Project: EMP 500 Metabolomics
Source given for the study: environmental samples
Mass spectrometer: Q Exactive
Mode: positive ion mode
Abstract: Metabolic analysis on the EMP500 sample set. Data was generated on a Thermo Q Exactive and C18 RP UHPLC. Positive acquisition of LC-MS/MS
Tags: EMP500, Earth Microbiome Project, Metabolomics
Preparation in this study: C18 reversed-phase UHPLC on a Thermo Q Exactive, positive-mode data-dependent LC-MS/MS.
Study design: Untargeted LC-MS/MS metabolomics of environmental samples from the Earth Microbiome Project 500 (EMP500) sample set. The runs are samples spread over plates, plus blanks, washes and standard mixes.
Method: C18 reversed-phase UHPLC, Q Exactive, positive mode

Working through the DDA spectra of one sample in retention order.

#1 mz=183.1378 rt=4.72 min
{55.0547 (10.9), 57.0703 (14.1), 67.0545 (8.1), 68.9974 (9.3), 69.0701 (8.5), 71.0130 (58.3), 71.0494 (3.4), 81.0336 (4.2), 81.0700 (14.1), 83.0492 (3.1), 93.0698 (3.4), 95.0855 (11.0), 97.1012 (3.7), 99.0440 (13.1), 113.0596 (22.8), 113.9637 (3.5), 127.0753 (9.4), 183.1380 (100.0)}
The ion is C11H19O2+. Estimated probability 1.00.
Fragment ions: m/z 55.0547 C4H7+ (C7H12O2 lost) | m/z 57.0703 C4H9+ (C7H10O2 lost) | m/z 67.0545 C5H7+ (C6H12O2 lost) | m/z 68.9974 C3HO2+ (C8H18 lost) | m/z 69.0701 C5H9+ (C6H10O2 lost) | m/z 71.0130 C3H3O2+ (C8H16 lost) | m/z 71.0494 C4H7O+ (C7H12O lost) | m/z 81.0336 C5H5O+ (C6H14O lost) | m/z 81.0700 C6H9+ (C5H10O2 lost) | m/z 83.0492 C5H7O+ (C6H12O lost) | m/z 93.0698 C7H9+ (C4H10O2 lost) | m/z 95.0855 C7H11+ (C4H8O2 lost) | m/z 97.1012 C7H13+ (C4H6O2 lost) | m/z 99.0440 C5H7O2+ (C6H12 lost) | m/z 113.0596 C6H9O2+ (C5H10 lost) | m/z 127.0753 C7H11O2+ (C4H8 lost) | m/z 183.1380 C11H19O2+ (precursor)

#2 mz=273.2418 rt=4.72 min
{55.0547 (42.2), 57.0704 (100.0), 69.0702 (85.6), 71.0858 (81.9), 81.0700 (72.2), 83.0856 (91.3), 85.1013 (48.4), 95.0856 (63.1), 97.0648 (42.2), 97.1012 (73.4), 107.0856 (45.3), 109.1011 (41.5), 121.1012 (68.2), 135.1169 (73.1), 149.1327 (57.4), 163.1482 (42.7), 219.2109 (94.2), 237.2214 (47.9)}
C16H33O3+; most likely C16H32O3 as [M+H]+. No structure assigned. Class: Fatty Acyls. Estimated probability 0.99.
Fragment ions: m/z 55.0547 C4H7+ | m/z 57.0704 C4H9+ | m/z 69.0702 C5H9+ | m/z 71.0858 C5H11+ | m/z 81.0700 C6H9+ (C10H24O3 lost) | m/z 83.0856 C6H11+ (C10H22O3 lost) | m/z 85.1013 C6H13+ (C10H20O3 lost) | m/z 95.0856 C7H11+ (C9H22O3 lost) | m/z 97.0648 C6H9O+ (C10H24O2 lost) | m/z 97.1012 C7H13+ (C9H20O3 lost) | m/z 107.0856 C8H11+ (C8H22O3 lost) | m/z 109.1011 C8H13+ (C8H20O3 lost) | m/z 135.1169 C10H15+ (C6H18O3 lost) | m/z 149.1327 C11H17+ (C5H16O3 lost) | m/z 219.2109 C16H27+ (3 H2O lost) | m/z 237.2214 C16H29O+ (2 H2O lost)

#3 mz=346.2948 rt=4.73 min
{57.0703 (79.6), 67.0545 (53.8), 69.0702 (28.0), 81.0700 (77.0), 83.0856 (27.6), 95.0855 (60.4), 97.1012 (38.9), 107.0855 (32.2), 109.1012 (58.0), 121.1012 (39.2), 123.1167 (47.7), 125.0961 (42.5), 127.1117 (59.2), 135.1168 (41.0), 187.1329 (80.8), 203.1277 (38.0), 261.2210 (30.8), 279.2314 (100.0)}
C19H40NO4+; most likely C19H36O4 as [M+NH4]+. No structure assigned. Estimated probability 0.89.
Fragment ions: m/z 57.0703 C4H9+ | m/z 67.0545 C5H7+ | m/z 69.0702 C5H9+ | m/z 81.0700 C6H9+ | m/z 83.0856 C6H11+ | m/z 95.0855 C7H11+ | m/z 97.1012 C7H13+ | m/z 107.0855 C8H11+ | m/z 109.1012 C8H13+ | m/z 123.1167 C9H15+ | m/z 125.0961 C8H13O+ | m/z 127.1117 C8H15O+ | m/z 135.1168 C10H15+ | m/z 187.1329 C10H19O3+ (C9H21NO lost) | m/z 203.1277 C10H19O4+ (C9H21N lost) | m/z 261.2210 C18H29O+ (CH11NO3 lost) | m/z 279.2314 C18H31O2+ (CH9NO2 lost)

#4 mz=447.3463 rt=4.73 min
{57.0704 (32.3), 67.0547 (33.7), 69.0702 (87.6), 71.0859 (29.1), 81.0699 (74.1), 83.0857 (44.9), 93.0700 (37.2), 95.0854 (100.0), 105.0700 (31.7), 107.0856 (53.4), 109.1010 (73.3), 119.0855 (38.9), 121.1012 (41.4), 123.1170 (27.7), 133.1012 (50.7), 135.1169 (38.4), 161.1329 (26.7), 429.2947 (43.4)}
The ion is C28H47O4+. Estimated probability 0.93.
Fragment ions: m/z 57.0704 C4H9+ | m/z 67.0547 C5H7+ | m/z 69.0702 C5H9+ | m/z 71.0859 C5H11+ | m/z 81.0699 C6H9+ | m/z 83.0857 C6H11+ | m/z 93.0700 C7H9+ | m/z 95.0854 C7H11+ | m/z 105.0700 C8H9+ | m/z 107.0856 C8H11+ | m/z 109.1010 C8H13+ | m/z 119.0855 C9H11+ | m/z 123.1170 C9H15+ | m/z 133.1012 C10H13+ | m/z 135.1169 C10H15+ | m/z 161.1329 C12H17+

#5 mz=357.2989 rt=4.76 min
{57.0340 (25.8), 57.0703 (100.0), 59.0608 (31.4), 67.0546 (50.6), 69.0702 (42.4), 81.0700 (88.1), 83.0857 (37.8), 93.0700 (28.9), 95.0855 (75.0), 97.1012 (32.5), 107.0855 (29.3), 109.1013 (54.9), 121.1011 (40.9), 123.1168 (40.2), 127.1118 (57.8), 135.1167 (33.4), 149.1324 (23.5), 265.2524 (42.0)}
Lipid MG 18:1 (C21H40O4, [M+H]+); chains and positions are not fixed. Estimated probability 0.94.
Fragment ions: m/z 57.0340 C3H5O+ | m/z 57.0703 C4H9+ | m/z 67.0546 C5H7+ | m/z 69.0702 C5H9+ | m/z 81.0700 C6H9+ | m/z 83.0857 C6H11+ | m/z 93.0700 C7H9+ | m/z 95.0855 C7H11+ | m/z 97.1012 C7H13+ | m/z 107.0855 C8H11+ | m/z 109.1013 C8H13+ | m/z 123.1168 C9H15+ | m/z 127.1118 C8H15O+ | m/z 135.1167 C10H15+ | m/z 149.1324 C11H17+ | m/z 265.2524 C18H33O+ (C3H8O3 lost)

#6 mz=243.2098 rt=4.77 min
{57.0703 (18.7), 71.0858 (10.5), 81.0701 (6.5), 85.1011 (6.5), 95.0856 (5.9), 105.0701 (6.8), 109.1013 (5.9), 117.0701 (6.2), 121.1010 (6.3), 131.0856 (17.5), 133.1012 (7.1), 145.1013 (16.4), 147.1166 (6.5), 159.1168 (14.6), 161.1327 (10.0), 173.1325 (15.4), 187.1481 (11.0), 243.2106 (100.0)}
The ion is C18H27+. Estimated probability 1.00.
Fragment ions: m/z 57.0703 C4H9+ (C14H18 lost) | m/z 71.0858 C5H11+ (C13H16 lost) | m/z 81.0701 C6H9+ (C12H18 lost) | m/z 85.1011 C6H13+ (C12H14 lost) | m/z 95.0856 C7H11+ (C11H16 lost) | m/z 105.0701 C8H9+ (C10H18 lost) | m/z 109.1013 C8H13+ (C10H14 lost) | m/z 117.0701 C9H9+ (C9H18 lost) | m/z 131.0856 C10H11+ (C8H16 lost) | m/z 133.1012 C10H13+ (C8H14 lost) | m/z 145.1013 C11H13+ (C7H14 lost) | m/z 147.1166 C11H15+ (C7H12 lost) | m/z 159.1168 C12H15+ (C6H12 lost) | m/z 161.1327 C12H17+ (C6H10 lost) | m/z 173.1325 C13H17+ (C5H10 lost) | m/z 187.1481 C14H19+ (C4H8 lost) | m/z 243.2106 C18H27+ (precursor)
Ranked candidates for C18H28O [M+H-H2O]+: CCC=CCC=CCC=CC=CC(O)CC=CCC (in silico): 4% | CCC=CCC=CC=CC(O)CC=CCC=CCC (in silico): 3% | CCC=CCC=CCC=CCC=CC=CC(O)CC (in silico): 3% | other: 90%

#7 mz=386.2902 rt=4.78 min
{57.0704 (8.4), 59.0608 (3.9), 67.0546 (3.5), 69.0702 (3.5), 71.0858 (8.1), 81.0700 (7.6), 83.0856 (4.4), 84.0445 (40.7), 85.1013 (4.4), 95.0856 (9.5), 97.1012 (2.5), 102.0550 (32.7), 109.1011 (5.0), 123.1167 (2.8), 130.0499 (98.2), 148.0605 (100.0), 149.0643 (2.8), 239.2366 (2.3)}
Level 2: C21H39NO5 | [M+H]+ | CCCCCCCCCCCCCCCC(=O)NC(CCC(=O)O)C(=O)O The spectrum does not place double bonds or branches.
Fragment ions: m/z 81.0700 C6H9+ | m/z 83.0856 C6H11+ | m/z 84.0445 C4H6NO+ | m/z 85.1013 C6H13+ | m/z 95.0856 C7H11+ | m/z 97.1012 C7H13+ | m/z 102.0550 C4H8NO2+ | m/z 109.1011 C8H13+ | m/z 123.1167 C9H15+ | m/z 130.0499 C5H8NO3+ | m/z 148.0605 C5H10NO4+ | m/z 239.2366 C16H31O+ (C5H9NO4 lost)

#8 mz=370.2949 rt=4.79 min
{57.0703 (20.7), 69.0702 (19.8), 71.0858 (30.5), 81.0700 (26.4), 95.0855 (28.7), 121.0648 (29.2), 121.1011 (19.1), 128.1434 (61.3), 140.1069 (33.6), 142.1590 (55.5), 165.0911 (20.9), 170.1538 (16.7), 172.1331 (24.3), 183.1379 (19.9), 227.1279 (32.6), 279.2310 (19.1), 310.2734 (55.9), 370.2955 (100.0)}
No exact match. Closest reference: 8-hydroxy-8-(3-octyloxiran-2-yl)octanoic acid, CCCCCCCCC1OC1C(O)CCCCCCC(=O)O ([M+CH3CN+H]+ 356.2795), shifted by +14.0157 (+CH2). Formula C19H36O4, [M+CH3CN+H]+. Treat the relationship as a lead only.
Fragment ions: m/z 57.0703 C4H9+ | m/z 69.0702 C5H9+ | m/z 71.0858 C5H11+ | m/z 81.0700 C6H9+ | m/z 95.0855 C7H11+ | m/z 140.1069 C8H14NO+ | m/z 142.1590 C9H20N+ | m/z 172.1331 C9H18NO2+ (C12H22O2 lost) | m/z 183.1379 C11H19O2+ (C10H21NO2 lost) | m/z 279.2310 C18H31O2+ (C3H9NO2 lost) | m/z 310.2734 C19H36NO2+ (C2H4O2 lost) | m/z 370.2955 C21H40NO4+ (precursor)

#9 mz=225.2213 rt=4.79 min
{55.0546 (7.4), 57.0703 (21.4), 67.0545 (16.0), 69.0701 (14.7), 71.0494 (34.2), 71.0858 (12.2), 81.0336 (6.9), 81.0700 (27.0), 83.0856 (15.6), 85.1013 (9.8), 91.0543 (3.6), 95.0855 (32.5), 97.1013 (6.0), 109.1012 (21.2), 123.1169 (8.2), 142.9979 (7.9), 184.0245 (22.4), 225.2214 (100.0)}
The ion is C15H29O+. Estimated probability 1.00.
Fragment ions: m/z 55.0546 C4H7+ (C11H22O lost) | m/z 57.0703 C4H9+ (C11H20O lost) | m/z 67.0545 C5H7+ (C10H22O lost) | m/z 69.0701 C5H9+ (C10H20O lost) | m/z 71.0494 C4H7O+ (C11H22 lost) | m/z 71.0858 C5H11+ (C10H18O lost) | m/z 81.0700 C6H9+ (C9H20O lost) | m/z 83.0856 C6H11+ (C9H18O lost) | m/z 85.1013 C6H13+ (C9H16O lost) | m/z 95.0855 C7H11+ (C8H18O lost) | m/z 97.1013 C7H13+ (C8H16O lost) | m/z 109.1012 C8H13+ (C7H16O lost) | m/z 123.1169 C9H15+ (C6H14O lost) | m/z 225.2214 C15H29O+ (precursor)
Ranked candidates: pentadec-2-en-4-one, CC=CC(=O)CCCCCCCCCCC as [M+H]+: 8% | 2-hydroxypentadecan-4-one, CCCCCCCCCCCC(=O)CC(C)O as [M+H-H2O]+: 4% | 1-hydroxypentadecan-4-one, CCCCCCCCCCCC(=O)CCCO as [M+H-H2O]+: 3% | pentadec-3-en-2-one, CCCCCCCCCCCC=CC(C)=O as [M+H]+: 3% | other: 82%

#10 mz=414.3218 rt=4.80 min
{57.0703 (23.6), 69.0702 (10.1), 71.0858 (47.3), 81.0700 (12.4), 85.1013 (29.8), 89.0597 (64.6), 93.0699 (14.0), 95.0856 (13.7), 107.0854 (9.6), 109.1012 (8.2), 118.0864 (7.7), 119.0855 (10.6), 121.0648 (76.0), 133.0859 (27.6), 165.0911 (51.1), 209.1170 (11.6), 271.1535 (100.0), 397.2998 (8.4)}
The ion is C23H44NO5+. Estimated probability 1.00.
Fragment ions: m/z 57.0703 C4H9+ | m/z 69.0702 C5H9+ | m/z 71.0858 C5H11+ | m/z 81.0700 C6H9+ | m/z 85.1013 C6H13+ | m/z 93.0699 C7H9+ | m/z 95.0856 C7H11+ | m/z 107.0854 C8H11+ | m/z 109.1012 C8H13+ | m/z 119.0855 C9H11+ | m/z 121.0648 C8H9O+ | m/z 165.0911 C10H13O2+ | m/z 209.1170 C12H17O3+ | m/z 271.1535 C14H23O5+ (C9H21N lost)

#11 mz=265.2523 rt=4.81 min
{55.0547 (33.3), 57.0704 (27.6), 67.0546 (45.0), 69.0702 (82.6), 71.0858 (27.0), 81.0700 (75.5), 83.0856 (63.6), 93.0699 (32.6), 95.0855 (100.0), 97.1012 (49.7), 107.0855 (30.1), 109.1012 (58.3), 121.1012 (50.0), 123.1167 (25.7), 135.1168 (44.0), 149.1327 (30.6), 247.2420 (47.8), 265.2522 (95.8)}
The ion is C18H33O+. Estimated probability 1.00.
Fragment ions: m/z 55.0547 C4H7+ | m/z 57.0704 C4H9+ | m/z 67.0546 C5H7+ (C13H26O lost) | m/z 69.0702 C5H9+ (C13H24O lost) | m/z 71.0858 C5H11+ (C13H22O lost) | m/z 81.0700 C6H9+ (C12H24O lost) | m/z 83.0856 C6H11+ (C12H22O lost) | m/z 93.0699 C7H9+ (C11H24O lost) | m/z 95.0855 C7H11+ (C11H22O lost) | m/z 97.1012 C7H13+ (C11H20O lost) | m/z 107.0855 C8H11+ (C10H22O lost) | m/z 109.1012 C8H13+ (C10H20O lost) | m/z 123.1167 C9H15+ (C9H18O lost) | m/z 135.1168 C10H15+ (C8H18O lost) | m/z 149.1327 C11H17+ (C7H16O lost) | m/z 247.2420 C18H31+ (H2O lost) | m/z 265.2522 C18H33O+ (precursor)

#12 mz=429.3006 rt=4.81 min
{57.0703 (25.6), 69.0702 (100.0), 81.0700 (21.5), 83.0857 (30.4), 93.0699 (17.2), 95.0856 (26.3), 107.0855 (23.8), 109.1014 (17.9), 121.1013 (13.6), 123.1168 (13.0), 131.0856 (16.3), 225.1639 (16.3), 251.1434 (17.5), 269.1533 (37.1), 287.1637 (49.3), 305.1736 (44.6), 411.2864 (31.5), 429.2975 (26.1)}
The ion is C27H41O4+. Estimated probability 0.99.
Fragment ions: m/z 57.0703 C4H9+ | m/z 69.0702 C5H9+ | m/z 81.0700 C6H9+ | m/z 83.0857 C6H11+ | m/z 93.0699 C7H9+ | m/z 95.0856 C7H11+ | m/z 107.0855 C8H11+ | m/z 109.1014 C8H13+ | m/z 123.1168 C9H15+ | m/z 131.0856 C10H11+ | m/z 225.1639 C17H21+ | m/z 269.1533 C18H21O2+ (C9H20O2 lost) | m/z 287.1637 C18H23O3+ (C9H18O lost) | m/z 305.1736 C18H25O4+ (C9H16 lost) | m/z 429.2975 C27H41O4+ (precursor)

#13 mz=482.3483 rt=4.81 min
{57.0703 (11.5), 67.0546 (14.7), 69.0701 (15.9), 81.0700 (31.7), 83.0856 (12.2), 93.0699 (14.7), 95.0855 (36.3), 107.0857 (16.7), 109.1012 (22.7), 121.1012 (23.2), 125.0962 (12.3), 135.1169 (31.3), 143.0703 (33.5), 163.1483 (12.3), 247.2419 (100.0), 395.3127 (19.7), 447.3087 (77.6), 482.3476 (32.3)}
C27H48NO6+; most likely C27H44O6 as [M+NH4]+. No structure assigned. Estimated probability 0.88.
Fragment ions: m/z 57.0703 C4H9+ | m/z 67.0546 C5H7+ | m/z 69.0701 C5H9+ | m/z 81.0700 C6H9+ | m/z 83.0856 C6H11+ | m/z 93.0699 C7H9+ | m/z 95.0855 C7H11+ | m/z 107.0857 C8H11+ | m/z 109.1012 C8H13+ | m/z 125.0962 C8H13O+ | m/z 135.1169 C10H15+ | m/z 143.0703 C7H11O3+ | m/z 163.1483 C12H19+ | m/z 247.2419 C18H31+ | m/z 447.3087 C27H43O5+ (H2O + NH3 lost) | m/z 482.3476 C27H48NO6+ (precursor)

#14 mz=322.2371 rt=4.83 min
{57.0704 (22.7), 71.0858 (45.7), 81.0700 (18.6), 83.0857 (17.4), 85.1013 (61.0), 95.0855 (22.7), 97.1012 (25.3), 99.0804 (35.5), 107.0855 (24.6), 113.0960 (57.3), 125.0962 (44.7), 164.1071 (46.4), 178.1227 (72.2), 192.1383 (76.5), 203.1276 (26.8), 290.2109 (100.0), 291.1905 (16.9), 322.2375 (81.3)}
C19H32NO3+; most likely C19H31NO3 as [M+H]+. No structure assigned. Estimated probability 0.94.
Fragment ions: m/z 57.0704 C4H9+ | m/z 71.0858 C5H11+ | m/z 81.0700 C6H9+ | m/z 83.0857 C6H11+ | m/z 85.1013 C6H13+ | m/z 95.0855 C7H11+ | m/z 97.1012 C7H13+ | m/z 99.0804 C6H11O+ | m/z 107.0855 C8H11+ | m/z 113.0960 C7H13O+ | m/z 125.0962 C8H13O+ (C11H19NO2 lost) | m/z 164.1071 C10H14NO+ (C9H18O2 lost) | m/z 178.1227 C11H16NO+ (C8H16O2 lost) | m/z 192.1383 C12H18NO+ (C7H14O2 lost) | m/z 290.2109 C18H28NO2+ (CH4O lost) | m/z 322.2375 C19H32NO3+ (precursor)

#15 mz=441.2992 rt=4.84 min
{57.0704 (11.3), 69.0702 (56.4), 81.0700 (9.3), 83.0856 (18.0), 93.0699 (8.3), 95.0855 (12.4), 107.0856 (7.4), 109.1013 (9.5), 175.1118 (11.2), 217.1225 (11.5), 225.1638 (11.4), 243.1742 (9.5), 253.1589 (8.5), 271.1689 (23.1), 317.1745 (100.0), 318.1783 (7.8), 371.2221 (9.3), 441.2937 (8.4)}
The ion is C28H41O4+. Estimated probability 0.99.
Fragment ions: m/z 57.0704 C4H9+ | m/z 69.0702 C5H9+ | m/z 81.0700 C6H9+ | m/z 83.0856 C6H11+ | m/z 93.0699 C7H9+ | m/z 95.0855 C7H11+ | m/z 107.0856 C8H11+ | m/z 109.1013 C8H13+ | m/z 175.1118 C12H15O+ | m/z 217.1225 C14H17O2+ | m/z 225.1638 C17H21+ | m/z 243.1742 C17H23O+ (C11H18O3 lost) | m/z 253.1589 C18H21O+ (C10H20O3 lost) | m/z 271.1689 C18H23O2+ (C10H18O2 lost) | m/z 317.1745 C19H25O4+ (C9H16 lost) | m/z 371.2221 C23H31O4+ (C5H10 lost)

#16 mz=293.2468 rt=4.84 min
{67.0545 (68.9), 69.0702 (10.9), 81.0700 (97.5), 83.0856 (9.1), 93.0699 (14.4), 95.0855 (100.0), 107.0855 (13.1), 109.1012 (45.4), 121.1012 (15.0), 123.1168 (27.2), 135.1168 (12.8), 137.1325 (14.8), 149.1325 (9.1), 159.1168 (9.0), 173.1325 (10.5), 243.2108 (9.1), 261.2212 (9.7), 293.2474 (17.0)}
The ion is C19H33O2+. Estimated probability 1.00.
Fragment ions: m/z 67.0545 C5H7+ | m/z 69.0702 C5H9+ | m/z 81.0700 C6H9+ | m/z 83.0856 C6H11+ | m/z 93.0699 C7H9+ | m/z 95.0855 C7H11+ (C12H22O2 lost) | m/z 107.0855 C8H11+ (C11H22O2 lost) | m/z 109.1012 C8H13+ (C11H20O2 lost) | m/z 123.1168 C9H15+ (C10H18O2 lost) | m/z 135.1168 C10H15+ (C9H18O2 lost) | m/z 137.1325 C10H17+ (C9H16O2 lost) | m/z 149.1325 C11H17+ (C8H16O2 lost) | m/z 159.1168 C12H15+ (C7H18O2 lost) | m/z 243.2108 C18H27+ (CH6O2 lost) | m/z 261.2212 C18H29O+ (CH4O lost) | m/z 293.2474 C19H33O2+ (precursor)

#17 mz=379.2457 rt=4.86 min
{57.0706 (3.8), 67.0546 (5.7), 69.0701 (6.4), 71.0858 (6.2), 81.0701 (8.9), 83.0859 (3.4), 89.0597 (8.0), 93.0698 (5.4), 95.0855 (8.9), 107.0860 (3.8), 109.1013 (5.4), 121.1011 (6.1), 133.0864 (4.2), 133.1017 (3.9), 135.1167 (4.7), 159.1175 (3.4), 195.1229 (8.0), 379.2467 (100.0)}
C20H36NaO5+; most likely C20H36O5 as [M+Na]+. No structure assigned. Estimated probability 0.95.
Fragment ions: m/z 57.0706 C4H9+ | m/z 67.0546 C5H7+ | m/z 69.0701 C5H9+ | m/z 71.0858 C5H11+ | m/z 81.0701 C6H9+ | m/z 83.0859 C6H11+ | m/z 93.0698 C7H9+ | m/z 95.0855 C7H11+ | m/z 107.0860 C8H11+ | m/z 109.1013 C8H13+ | m/z 133.1017 C10H13+ | m/z 135.1167 C10H15+ | m/z 159.1175 C12H15+ | m/z 195.1229 C8H19O5+ (C12H17Na lost) | m/z 379.2467 C20H36NaO5+ (precursor)

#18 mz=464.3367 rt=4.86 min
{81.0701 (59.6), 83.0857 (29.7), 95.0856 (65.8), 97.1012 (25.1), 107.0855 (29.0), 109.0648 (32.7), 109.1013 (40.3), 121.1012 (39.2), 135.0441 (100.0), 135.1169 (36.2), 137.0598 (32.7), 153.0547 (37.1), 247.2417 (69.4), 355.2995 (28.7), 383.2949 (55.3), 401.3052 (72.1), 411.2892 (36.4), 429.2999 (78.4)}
The ion is C27H46NO5+. Estimated probability 0.99.
Fragment ions: m/z 81.0701 C6H9+ | m/z 83.0857 C6H11+ | m/z 95.0856 C7H11+ | m/z 97.1012 C7H13+ | m/z 107.0855 C8H11+ | m/z 109.0648 C7H9O+ | m/z 109.1013 C8H13+ | m/z 135.0441 C8H7O2+ | m/z 135.1169 C10H15+ | m/z 137.0598 C8H9O2+ | m/z 153.0547 C8H9O3+ | m/z 247.2417 C18H31+ | m/z 355.2995 C25H39O+ (C2H7NO4 lost) | m/z 383.2949 C26H39O2+ (CH7NO3 lost) | m/z 401.3052 C26H41O3+ (CH5NO2 lost) | m/z 411.2892 C27H39O3+ (2 H2O + NH3 lost) | m/z 429.2999 C27H41O4+ (H2O + NH3 lost)

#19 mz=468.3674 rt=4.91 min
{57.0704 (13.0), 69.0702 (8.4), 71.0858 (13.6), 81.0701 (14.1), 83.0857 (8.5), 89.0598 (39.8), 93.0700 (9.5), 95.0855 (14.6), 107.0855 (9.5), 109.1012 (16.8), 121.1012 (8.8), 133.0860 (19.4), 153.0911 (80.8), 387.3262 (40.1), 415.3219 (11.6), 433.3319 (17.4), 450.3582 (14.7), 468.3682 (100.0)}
The ion is C27H50NO5+. Estimated probability 0.96.
Fragment ions: m/z 57.0704 C4H9+ | m/z 69.0702 C5H9+ | m/z 71.0858 C5H11+ | m/z 81.0701 C6H9+ | m/z 83.0857 C6H11+ | m/z 93.0700 C7H9+ | m/z 95.0855 C7H11+ | m/z 107.0855 C8H11+ | m/z 109.1012 C8H13+ | m/z 153.0911 C9H13O2+ | m/z 387.3262 C26H43O2+ (CH7NO3 lost) | m/z 415.3219 C27H43O3+ (2 H2O + NH3 lost) | m/z 433.3319 C27H45O4+ (H2O + NH3 lost) | m/z 450.3582 C27H48NO4+ (H2O lost) | m/z 468.3682 C27H50NO5+ (precursor)

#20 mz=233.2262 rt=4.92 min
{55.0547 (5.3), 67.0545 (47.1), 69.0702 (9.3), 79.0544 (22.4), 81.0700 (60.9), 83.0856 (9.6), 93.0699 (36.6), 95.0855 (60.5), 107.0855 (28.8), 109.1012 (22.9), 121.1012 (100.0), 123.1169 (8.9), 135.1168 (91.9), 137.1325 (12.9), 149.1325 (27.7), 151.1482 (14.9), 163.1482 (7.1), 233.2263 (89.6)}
The ion is C17H29+. Estimated probability 1.00.
Fragment ions: m/z 55.0547 C4H7+ (C13H22 lost) | m/z 67.0545 C5H7+ (C12H22 lost) | m/z 69.0702 C5H9+ (C12H20 lost) | m/z 79.0544 C6H7+ (C11H22 lost) | m/z 81.0700 C6H9+ (C11H20 lost) | m/z 83.0856 C6H11+ (C11H18 lost) | m/z 93.0699 C7H9+ (C10H20 lost) | m/z 95.0855 C7H11+ (C10H18 lost) | m/z 107.0855 C8H11+ (C9H18 lost) | m/z 109.1012 C8H13+ (C9H16 lost) | m/z 123.1169 C9H15+ (C8H14 lost) | m/z 135.1168 C10H15+ (C7H14 lost) | m/z 137.1325 C10H17+ (C7H12 lost) | m/z 149.1325 C11H17+ (C6H12 lost) | m/z 151.1482 C11H19+ (C6H10 lost) | m/z 163.1482 C12H19+ (C5H10 lost) | m/z 233.2263 C17H29+ (precursor)

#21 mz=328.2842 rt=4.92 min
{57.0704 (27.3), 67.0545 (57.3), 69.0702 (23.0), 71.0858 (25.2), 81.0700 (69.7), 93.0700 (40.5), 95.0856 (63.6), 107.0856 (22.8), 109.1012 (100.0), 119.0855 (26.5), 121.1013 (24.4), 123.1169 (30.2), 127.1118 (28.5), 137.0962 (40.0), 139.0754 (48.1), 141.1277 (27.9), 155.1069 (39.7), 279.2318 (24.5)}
C19H38NO3+; most likely C19H34O3 as [M+NH4]+. No structure assigned. Estimated probability 0.92.
Fragment ions: m/z 57.0704 C4H9+ | m/z 67.0545 C5H7+ | m/z 69.0702 C5H9+ | m/z 71.0858 C5H11+ | m/z 81.0700 C6H9+ | m/z 93.0700 C7H9+ | m/z 95.0856 C7H11+ | m/z 107.0856 C8H11+ | m/z 109.1012 C8H13+ | m/z 119.0855 C9H11+ | m/z 123.1169 C9H15+ | m/z 127.1118 C8H15O+ | m/z 137.0962 C9H13O+ (C10H25NO2 lost) | m/z 139.0754 C8H11O2+ (C11H27NO lost) | m/z 141.1277 C9H17O+ (C10H21NO2 lost) | m/z 155.1069 C9H15O2+ (C10H23NO lost) | m/z 279.2318 C18H31O2+ (CH7NO lost)

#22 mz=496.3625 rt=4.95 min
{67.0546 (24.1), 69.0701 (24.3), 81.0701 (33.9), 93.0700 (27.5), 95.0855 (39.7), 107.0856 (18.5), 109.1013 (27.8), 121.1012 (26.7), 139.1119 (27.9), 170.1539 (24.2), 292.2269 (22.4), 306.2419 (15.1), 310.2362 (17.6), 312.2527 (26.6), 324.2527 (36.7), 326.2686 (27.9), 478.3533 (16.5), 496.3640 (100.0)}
The ion is C28H50NO6+. Estimated probability 0.92.
Fragment ions: m/z 67.0546 C5H7+ | m/z 69.0701 C5H9+ | m/z 81.0701 C6H9+ | m/z 93.0700 C7H9+ | m/z 95.0855 C7H11+ | m/z 107.0856 C8H11+ | m/z 109.1013 C8H13+ | m/z 139.1119 C9H15O+ | m/z 170.1539 C10H20NO+ | m/z 292.2269 C18H30NO2+ | m/z 306.2419 C19H32NO2+ (C9H18O4 lost) | m/z 310.2362 C18H32NO3+ (C10H18O3 lost) | m/z 312.2527 C18H34NO3+ (C10H16O3 lost) | m/z 324.2527 C19H34NO3+ (C9H16O3 lost) | m/z 326.2686 C19H36NO3+ (C9H14O3 lost) | m/z 478.3533 C28H48NO5+ (H2O lost) | m/z 496.3640 C28H50NO6+ (precursor)

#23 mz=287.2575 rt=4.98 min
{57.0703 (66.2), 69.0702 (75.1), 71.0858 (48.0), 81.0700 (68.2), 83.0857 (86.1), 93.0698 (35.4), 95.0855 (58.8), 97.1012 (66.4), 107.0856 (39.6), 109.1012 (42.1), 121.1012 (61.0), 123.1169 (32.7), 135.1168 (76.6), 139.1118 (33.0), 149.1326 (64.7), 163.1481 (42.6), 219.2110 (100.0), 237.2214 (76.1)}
Level 3: related to the [M+H]+ ion of 16-hydroxypalmitic acid, O=C(O)CCCCCCCCCCCCCCCO, with +CH2 (+14.0157 Da). Ion C17H35O3+, neutral C17H34O3. Reads as one more CH2 (methylated form or homolog).
Fragment ions: m/z 57.0703 C4H9+ | m/z 69.0702 C5H9+ | m/z 71.0858 C5H11+ | m/z 81.0700 C6H9+ | m/z 83.0857 C6H11+ | m/z 93.0698 C7H9+ (C10H26O3 lost) | m/z 95.0855 C7H11+ (C10H24O3 lost) | m/z 97.1012 C7H13+ (C10H22O3 lost) | m/z 107.0856 C8H11+ (C9H24O3 lost) | m/z 109.1012 C8H13+ (C9H22O3 lost) | m/z 123.1169 C9H15+ (C8H20O3 lost) | m/z 135.1168 C10H15+ (C7H20O3 lost) | m/z 139.1118 C9H15O+ (C8H20O2 lost) | m/z 149.1326 C11H17+ (C6H18O3 lost) | m/z 219.2110 C16H27+ (CH8O3 lost) | m/z 237.2214 C16H29O+ (CH6O2 lost)

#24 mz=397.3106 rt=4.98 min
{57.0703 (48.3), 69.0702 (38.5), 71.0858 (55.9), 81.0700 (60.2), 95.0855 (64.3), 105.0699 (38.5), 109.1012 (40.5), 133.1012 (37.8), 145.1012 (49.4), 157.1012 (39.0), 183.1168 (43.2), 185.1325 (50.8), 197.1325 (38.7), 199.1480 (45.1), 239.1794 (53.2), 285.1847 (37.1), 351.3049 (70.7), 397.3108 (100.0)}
The ion is C27H41O2+. Estimated probability 1.00.
Fragment ions: m/z 57.0703 C4H9+ | m/z 69.0702 C5H9+ | m/z 71.0858 C5H11+ | m/z 81.0700 C6H9+ | m/z 95.0855 C7H11+ | m/z 105.0699 C8H9+ | m/z 109.1012 C8H13+ | m/z 133.1012 C10H13+ | m/z 145.1012 C11H13+ | m/z 157.1012 C12H13+ | m/z 183.1168 C14H15+ | m/z 185.1325 C14H17+ | m/z 197.1325 C15H17+ | m/z 199.1480 C15H19+ (C12H22O2 lost) | m/z 239.1794 C18H23+ (C9H18O2 lost) | m/z 285.1847 C19H25O2+ (C8H16 lost) | m/z 351.3049 C26H39+ (CH2O2 lost) | m/z 397.3108 C27H41O2+ (precursor)

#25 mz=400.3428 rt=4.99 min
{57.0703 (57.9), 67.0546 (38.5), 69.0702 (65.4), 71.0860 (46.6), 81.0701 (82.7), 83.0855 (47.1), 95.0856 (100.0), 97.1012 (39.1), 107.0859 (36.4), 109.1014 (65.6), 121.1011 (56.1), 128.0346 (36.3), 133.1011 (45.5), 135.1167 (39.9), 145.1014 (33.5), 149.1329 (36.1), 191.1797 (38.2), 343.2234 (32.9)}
The ion is C23H46NO4+. Estimated probability 1.00.
Fragment ions: m/z 57.0703 C4H9+ | m/z 67.0546 C5H7+ | m/z 69.0702 C5H9+ | m/z 71.0860 C5H11+ | m/z 81.0701 C6H9+ | m/z 83.0855 C6H11+ | m/z 95.0856 C7H11+ | m/z 97.1012 C7H13+ | m/z 107.0859 C8H11+ | m/z 109.1014 C8H13+ | m/z 133.1011 C10H13+ | m/z 135.1167 C10H15+ | m/z 145.1014 C11H13+ | m/z 149.1329 C11H17+ | m/z 191.1797 C14H23+

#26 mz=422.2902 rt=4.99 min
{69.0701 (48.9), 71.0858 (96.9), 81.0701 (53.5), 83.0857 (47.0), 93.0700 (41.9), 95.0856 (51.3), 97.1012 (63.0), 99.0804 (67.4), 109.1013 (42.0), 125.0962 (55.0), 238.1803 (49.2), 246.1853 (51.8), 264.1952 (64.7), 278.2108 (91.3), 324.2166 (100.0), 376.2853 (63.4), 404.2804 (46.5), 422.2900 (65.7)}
The ion is C24H40NO5+. Estimated probability 0.97.
Fragment ions: m/z 69.0701 C5H9+ | m/z 71.0858 C5H11+ | m/z 81.0701 C6H9+ | m/z 83.0857 C6H11+ | m/z 93.0700 C7H9+ | m/z 95.0856 C7H11+ | m/z 97.1012 C7H13+ | m/z 99.0804 C6H11O+ | m/z 109.1013 C8H13+ | m/z 125.0962 C8H13O+ | m/z 238.1803 C14H24NO2+ (C10H16O3 lost) | m/z 246.1853 C16H24NO+ (C8H16O4 lost) | m/z 264.1952 C16H26NO2+ (C8H14O3 lost) | m/z 278.2108 C17H28NO2+ (C7H12O3 lost) | m/z 324.2166 C18H30NO4+ (C6H10O lost) | m/z 376.2853 C23H38NO3+ (CH2O2 lost) | m/z 404.2804 C24H38NO4+ (H2O lost) | m/z 422.2900 C24H40NO5+ (precursor)

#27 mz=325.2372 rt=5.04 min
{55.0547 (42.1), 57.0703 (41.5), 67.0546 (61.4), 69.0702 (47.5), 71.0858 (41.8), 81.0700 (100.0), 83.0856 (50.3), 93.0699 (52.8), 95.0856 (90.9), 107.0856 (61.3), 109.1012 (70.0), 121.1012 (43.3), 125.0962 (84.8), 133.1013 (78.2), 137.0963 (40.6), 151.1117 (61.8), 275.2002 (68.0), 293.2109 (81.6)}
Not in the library, but it fragments like FA 18:3;O offset by +30.0106 = +CH2O. So [M+H]+ of C19H32O4. Treat the relationship as a lead only.
Fragment ions: m/z 55.0547 C4H7+ | m/z 57.0703 C4H9+ | m/z 67.0546 C5H7+ | m/z 69.0702 C5H9+ | m/z 71.0858 C5H11+ | m/z 81.0700 C6H9+ | m/z 83.0856 C6H11+ | m/z 93.0699 C7H9+ | m/z 95.0856 C7H11+ | m/z 107.0856 C8H11+ | m/z 109.1012 C8H13+ | m/z 125.0962 C8H13O+ | m/z 133.1013 C10H13+ (C9H20O4 lost) | m/z 137.0963 C9H13O+ (C10H20O3 lost) | m/z 151.1117 C10H15O+ (C9H18O3 lost)

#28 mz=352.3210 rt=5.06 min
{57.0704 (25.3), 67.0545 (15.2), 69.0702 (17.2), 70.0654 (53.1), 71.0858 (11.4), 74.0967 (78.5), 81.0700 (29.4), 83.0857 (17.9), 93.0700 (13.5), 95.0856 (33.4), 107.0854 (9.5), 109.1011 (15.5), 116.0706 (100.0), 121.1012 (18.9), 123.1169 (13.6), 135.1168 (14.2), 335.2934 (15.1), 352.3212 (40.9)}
The ion is C22H42NO2+. Estimated probability 0.99.
Fragment ions: m/z 57.0704 C4H9+ | m/z 67.0545 C5H7+ | m/z 69.0702 C5H9+ | m/z 71.0858 C5H11+ | m/z 81.0700 C6H9+ | m/z 83.0857 C6H11+ | m/z 93.0700 C7H9+ | m/z 95.0856 C7H11+ | m/z 107.0854 C8H11+ | m/z 109.1011 C8H13+ | m/z 123.1169 C9H15+ | m/z 135.1168 C10H15+ | m/z 335.2934 C22H39O2+ (NH3 lost) | m/z 352.3212 C22H42NO2+ (precursor)

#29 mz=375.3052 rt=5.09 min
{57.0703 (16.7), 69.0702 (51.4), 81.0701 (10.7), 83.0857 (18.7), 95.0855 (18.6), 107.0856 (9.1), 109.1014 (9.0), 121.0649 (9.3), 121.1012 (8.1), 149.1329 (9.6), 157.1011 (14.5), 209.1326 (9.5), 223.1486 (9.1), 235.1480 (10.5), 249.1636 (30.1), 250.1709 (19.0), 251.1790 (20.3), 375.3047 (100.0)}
The ion is C28H39+. Estimated probability 1.00.
Fragment ions: m/z 57.0703 C4H9+ | m/z 69.0702 C5H9+ | m/z 81.0701 C6H9+ | m/z 83.0857 C6H11+ | m/z 95.0855 C7H11+ | m/z 107.0856 C8H11+ | m/z 109.1014 C8H13+ | m/z 149.1329 C11H17+ | m/z 157.1011 C12H13+ | m/z 209.1326 C16H17+ (C12H22 lost) | m/z 223.1486 C17H19+ (C11H20 lost) | m/z 235.1480 C18H19+ (C10H20 lost) | m/z 249.1636 C19H21+ (C9H18 lost) | m/z 250.1709 C19H22+• | m/z 251.1790 C19H23+ (C9H16 lost) | m/z 375.3047 C28H39+ (precursor)
